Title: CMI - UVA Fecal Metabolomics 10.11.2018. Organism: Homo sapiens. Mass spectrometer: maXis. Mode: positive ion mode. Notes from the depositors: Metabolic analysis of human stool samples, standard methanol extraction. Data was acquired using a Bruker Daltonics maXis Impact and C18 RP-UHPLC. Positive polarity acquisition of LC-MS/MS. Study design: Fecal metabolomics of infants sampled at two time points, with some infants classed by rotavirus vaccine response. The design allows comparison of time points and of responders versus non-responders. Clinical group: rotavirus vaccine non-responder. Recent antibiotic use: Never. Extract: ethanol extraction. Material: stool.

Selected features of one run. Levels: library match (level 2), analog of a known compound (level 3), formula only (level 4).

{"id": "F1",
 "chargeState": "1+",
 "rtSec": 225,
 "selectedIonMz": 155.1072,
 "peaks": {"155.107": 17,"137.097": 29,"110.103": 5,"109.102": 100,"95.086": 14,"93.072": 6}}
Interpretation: Assigned ions: 137.097 C9H13O+, 109.102 C8H13+, 95.086 C7H11+. C9H15O2+; most likely C9H14O2 as [M+H]+. No structure assigned. Confidence 0.97.
Structure candidates for C9H14O2 [M+H]+, most likely first: 2-nonen-4-olide, CCCCCC1C=CC(=O)O1: 43%; 2-butan-2-yl-2,3-dihydropyran-6-one, CCC(C)C1CC=CC(=O)O1: 5%; 2-butyl-3-methyl-2H-furan-5-one, CCCCC1OC(=O)C=C1C: 3%; none of these: 49%

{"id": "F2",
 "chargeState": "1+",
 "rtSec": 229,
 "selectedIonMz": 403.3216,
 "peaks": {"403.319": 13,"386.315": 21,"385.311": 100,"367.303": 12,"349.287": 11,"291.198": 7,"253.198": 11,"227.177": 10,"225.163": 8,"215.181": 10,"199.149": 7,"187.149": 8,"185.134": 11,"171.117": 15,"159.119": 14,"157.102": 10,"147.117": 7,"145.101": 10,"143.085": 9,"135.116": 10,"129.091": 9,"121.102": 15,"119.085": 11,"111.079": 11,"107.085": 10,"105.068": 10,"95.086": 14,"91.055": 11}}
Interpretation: Fragment formulas: 385.311 C26H41O2+, 171.117 C13H15+, 121.102 C9H13+, 95.086 C7H11+. Composition C26H43O3+; not identified further. Class: Steroids and steroid derivatives. Confidence 1.00.

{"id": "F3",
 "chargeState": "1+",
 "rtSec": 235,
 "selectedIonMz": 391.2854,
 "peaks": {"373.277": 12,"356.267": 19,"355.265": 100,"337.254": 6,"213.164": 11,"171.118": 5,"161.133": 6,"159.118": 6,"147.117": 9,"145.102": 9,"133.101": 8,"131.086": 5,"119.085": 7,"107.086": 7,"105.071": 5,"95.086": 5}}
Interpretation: [M+H-H2O]+ of cholic acid (C24H40O5); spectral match. CC(CCC(=O)O)C1CCC2C3C(O)CC4CC(O)CCC4(C)C3CC(O)C12C The spectrum does not separate it from CC(CCC(=O)O)C1CCC2(O)C3C(O)CC4CC(O)CCC4(C)C3CCC12C. Compound class: Lipids and lipid-like molecules / Steroids and steroid derivatives.

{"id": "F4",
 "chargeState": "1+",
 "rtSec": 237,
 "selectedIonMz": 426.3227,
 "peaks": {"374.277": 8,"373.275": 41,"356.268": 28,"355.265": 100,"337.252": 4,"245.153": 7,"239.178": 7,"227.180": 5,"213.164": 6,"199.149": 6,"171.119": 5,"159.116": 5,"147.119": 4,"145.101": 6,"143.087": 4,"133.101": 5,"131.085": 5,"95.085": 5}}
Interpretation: C24H40O5, seen as [M+NH4]+. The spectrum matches cholic acid, CC(CCC(=O)O)C1CCC2C3C(O)CC4CC(O)CCC4(C)C3CC(O)C12C (MSI level 2). Regioisomers cannot be ruled out by MS2. Belongs to Lipids and lipid-like molecules / Steroids and steroid derivatives.

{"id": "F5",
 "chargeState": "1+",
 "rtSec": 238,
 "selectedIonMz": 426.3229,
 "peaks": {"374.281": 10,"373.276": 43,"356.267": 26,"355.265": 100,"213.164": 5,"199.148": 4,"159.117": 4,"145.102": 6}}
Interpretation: cholic acid, C24H40O5, [M+NH4]+, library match (level 2). SMILES CC(CCC(=O)O)C1CCC2C3C(O)CC4CC(O)CCC4(C)C3CC(O)C12C

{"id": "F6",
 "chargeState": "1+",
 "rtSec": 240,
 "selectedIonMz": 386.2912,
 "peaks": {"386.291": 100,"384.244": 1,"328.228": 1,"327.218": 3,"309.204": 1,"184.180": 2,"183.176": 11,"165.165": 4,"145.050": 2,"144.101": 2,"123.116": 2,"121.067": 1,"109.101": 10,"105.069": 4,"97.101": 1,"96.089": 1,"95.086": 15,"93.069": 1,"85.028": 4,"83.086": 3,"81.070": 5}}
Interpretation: Composition C21H40NO5+; not identified further. Confidence 1.00.

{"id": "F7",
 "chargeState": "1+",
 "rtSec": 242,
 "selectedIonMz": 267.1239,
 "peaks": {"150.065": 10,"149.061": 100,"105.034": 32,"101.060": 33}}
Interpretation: C14H19O5+; most likely C14H18O5 as [M+H]+. No structure assigned. Class: Benzene and substituted derivatives. Confidence 0.96.
Structure candidates for C14H18O5 [M+H]+, most likely first: 2-(2-propanoyloxyethoxy)ethyl benzoate, CCC(=O)OCCOCCOC(=O)c1ccccc1: 35%; none of these: 65%

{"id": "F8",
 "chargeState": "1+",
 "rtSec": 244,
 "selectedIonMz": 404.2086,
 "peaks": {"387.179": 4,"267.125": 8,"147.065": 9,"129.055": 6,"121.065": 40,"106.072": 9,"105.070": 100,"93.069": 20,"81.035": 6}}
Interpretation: C22H30NO6+; most likely C22H26O6 as [M+NH4]+. No structure assigned. Confidence 0.92.
Structure candidates for C22H26O6 [M+NH4]+, most likely first: Cc1ccc(C2OC3COC(c4ccc(C)cc4)OC3C(C(O)CO)O2)cc1: 47%; Cc1ccc(C2OCC(C(O)C(O)C3COC(c4ccc(C)cc4)O3)O2)cc1: 9%; Cc1ccccc1C1OC2COC(c3ccccc3C)OC2C(C(O)CO)O1: 4%; Cc1ccc(C2OCC(C3OC(c4ccc(C)cc4)OC3C(O)CO)O2)cc1: 3%; none of these: 37%

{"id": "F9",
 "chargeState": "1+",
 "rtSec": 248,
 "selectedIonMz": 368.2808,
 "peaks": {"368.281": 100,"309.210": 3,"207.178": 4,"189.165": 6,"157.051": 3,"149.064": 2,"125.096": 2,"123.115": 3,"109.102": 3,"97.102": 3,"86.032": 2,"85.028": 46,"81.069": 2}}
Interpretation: Main product ions: 189.165 C14H21+, 85.028 C4H5O2+. Composition C21H38NO4+; not identified further. Class: Fatty Acyls. Confidence 1.00.

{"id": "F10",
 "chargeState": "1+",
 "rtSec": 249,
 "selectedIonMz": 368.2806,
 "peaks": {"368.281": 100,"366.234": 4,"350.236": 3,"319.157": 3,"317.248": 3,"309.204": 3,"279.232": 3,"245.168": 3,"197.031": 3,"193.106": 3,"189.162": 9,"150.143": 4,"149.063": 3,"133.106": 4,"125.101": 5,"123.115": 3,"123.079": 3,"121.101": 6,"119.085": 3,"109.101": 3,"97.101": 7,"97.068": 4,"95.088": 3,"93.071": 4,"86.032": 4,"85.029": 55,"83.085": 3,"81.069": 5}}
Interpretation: Composition C21H38NO4+; not identified further. Class: Fatty Acyls. Confidence 0.98.

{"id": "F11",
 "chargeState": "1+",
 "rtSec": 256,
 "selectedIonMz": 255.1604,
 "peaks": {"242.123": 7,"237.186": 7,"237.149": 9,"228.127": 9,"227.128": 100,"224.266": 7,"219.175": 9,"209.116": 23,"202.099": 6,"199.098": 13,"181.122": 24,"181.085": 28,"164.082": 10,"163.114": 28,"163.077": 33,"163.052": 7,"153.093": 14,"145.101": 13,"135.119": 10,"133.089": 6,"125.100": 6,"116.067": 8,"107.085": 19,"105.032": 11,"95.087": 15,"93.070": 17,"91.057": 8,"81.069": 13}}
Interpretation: Composition C14H23O4+; not identified further. Confidence 0.94.
Structure candidates for C14H22O4 [M+H]+, most likely first: CCOC(=O)CC1(C)CCC2C1C(=O)OC2(C)C: 14%; diethyl 3-methylbicyclo[2.2.1]heptane-2,2-dicarboxylate, CCOC(=O)C1(C(=O)OCC)C2CCC(C2)C1C: 6%; diethyl 5-ethenyl-2,5-dimethylhex-2-enedioate, C=CC(C)(CC=C(C)C(=O)OCC)C(=O)OCC: 4%; none of these: 76%

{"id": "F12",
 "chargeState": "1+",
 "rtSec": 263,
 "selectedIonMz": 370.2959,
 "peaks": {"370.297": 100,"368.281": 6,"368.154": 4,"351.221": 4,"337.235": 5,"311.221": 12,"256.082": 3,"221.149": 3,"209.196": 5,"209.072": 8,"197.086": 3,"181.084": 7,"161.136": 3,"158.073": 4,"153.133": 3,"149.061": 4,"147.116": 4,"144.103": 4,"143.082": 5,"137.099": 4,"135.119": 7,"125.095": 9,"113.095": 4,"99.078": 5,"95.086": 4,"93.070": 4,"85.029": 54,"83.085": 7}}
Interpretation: CAR 14:1, C21H39NO4, [M+H]+; acylcarnitine by its class-specific fragments. The chain is known only by its carbons and double bonds.

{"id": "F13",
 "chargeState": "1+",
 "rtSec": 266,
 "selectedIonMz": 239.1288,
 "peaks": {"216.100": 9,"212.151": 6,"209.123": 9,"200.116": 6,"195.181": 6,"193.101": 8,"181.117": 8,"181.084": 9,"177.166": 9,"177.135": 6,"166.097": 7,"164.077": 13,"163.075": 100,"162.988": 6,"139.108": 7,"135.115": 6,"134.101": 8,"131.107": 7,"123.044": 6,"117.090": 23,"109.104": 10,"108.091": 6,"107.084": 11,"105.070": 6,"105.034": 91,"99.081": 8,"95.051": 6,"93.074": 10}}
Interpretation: Peaks explained: 163.075 C10H11O2+, 131.107 C7H15O2+, 117.090 C6H13O2+, 105.070 C8H9+, 105.034 C7H5O+, 99.081 C6H11O+. C13H19O4+; most likely C13H18O4 as [M+H]+. No structure assigned. Confidence 0.91.
Structure candidates for C13H18O4 [M+H]+, most likely first: 1-(2-hydroxypropoxy)propan-2-yl benzoate, CC(O)COCC(C)OC(=O)c1ccccc1: 38%; 1-(1-hydroxypropan-2-yloxy)propan-2-yl benzoate, CC(CO)OCC(C)OC(=O)c1ccccc1: 10%; none of these: 52%

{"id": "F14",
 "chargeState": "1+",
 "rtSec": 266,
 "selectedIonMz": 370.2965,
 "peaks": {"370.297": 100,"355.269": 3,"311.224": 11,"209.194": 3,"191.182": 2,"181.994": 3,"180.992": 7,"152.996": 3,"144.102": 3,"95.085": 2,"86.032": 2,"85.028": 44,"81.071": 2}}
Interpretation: Main product ions: 144.102 C7H14NO2+, 85.028 C4H5O2+, 81.071 C6H9+. acylcarnitine; CAR 14:1; C21H39NO4; [M+H]+.

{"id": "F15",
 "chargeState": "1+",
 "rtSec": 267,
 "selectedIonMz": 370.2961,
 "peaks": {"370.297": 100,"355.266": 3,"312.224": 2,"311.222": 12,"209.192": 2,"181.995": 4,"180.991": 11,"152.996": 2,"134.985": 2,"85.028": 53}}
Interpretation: Level 3: CAR 14:1 | C21H39NO4 | [M+H]+. Double-bond position and branching are not determined.

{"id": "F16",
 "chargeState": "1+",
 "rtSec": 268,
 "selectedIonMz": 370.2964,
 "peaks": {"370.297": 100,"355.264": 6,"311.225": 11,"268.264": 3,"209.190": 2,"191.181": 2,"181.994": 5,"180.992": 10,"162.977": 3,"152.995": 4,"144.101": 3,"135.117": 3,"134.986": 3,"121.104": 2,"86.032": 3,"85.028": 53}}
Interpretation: CAR 14:1, C21H39NO4, [M+H]+; acylcarnitine by its class-specific fragments. The chain is known only by its carbons and double bonds.

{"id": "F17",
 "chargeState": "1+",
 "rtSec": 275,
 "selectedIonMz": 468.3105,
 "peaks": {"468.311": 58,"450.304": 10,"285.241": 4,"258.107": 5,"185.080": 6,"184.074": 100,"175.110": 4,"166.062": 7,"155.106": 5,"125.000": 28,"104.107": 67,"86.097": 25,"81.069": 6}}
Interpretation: Level 3: LPC 14:0 | C22H46NO7P | [M+H]+. The spectrum gives chain length, not branching or attachment site.

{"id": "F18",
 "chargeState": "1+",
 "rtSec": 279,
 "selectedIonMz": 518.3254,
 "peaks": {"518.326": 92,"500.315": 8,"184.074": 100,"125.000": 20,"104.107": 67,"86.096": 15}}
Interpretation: Lipid: LPC 18:3 (C26H48NO7P, [M+H]+).

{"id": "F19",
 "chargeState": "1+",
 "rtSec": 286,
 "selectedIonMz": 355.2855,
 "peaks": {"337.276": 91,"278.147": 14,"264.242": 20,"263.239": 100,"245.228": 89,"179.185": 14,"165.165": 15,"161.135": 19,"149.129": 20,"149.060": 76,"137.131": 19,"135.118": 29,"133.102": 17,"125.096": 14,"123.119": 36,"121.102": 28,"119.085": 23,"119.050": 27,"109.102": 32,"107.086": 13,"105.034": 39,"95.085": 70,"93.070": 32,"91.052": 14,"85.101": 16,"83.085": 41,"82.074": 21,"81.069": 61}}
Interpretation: Losses: H2O (water) to 337.276. [M+H]+ of C21H38O4. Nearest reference: MG 18:2; the fit is partial. The chain is known only by its carbons and double bonds.

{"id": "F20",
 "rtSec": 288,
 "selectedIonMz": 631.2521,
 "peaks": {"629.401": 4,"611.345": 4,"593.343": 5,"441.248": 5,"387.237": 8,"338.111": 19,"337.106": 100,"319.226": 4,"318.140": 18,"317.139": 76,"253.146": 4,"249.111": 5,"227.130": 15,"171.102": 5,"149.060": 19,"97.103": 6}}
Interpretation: No confident match or formula.

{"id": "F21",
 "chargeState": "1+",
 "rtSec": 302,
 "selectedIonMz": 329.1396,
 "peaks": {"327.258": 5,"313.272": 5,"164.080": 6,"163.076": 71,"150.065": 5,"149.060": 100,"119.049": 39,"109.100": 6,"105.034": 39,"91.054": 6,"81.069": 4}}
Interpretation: Composition C19H21O5+; not identified further. Confidence 1.00.

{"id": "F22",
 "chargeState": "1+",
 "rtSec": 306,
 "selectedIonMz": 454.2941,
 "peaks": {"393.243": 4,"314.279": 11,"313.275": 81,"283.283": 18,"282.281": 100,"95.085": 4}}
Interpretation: Main product ions: 313.275 C19H37O3+, 282.281 C18H36NO+. [M+H]+ of LPE 16:0, C21H44NO7P (rule-based lipid annotation).
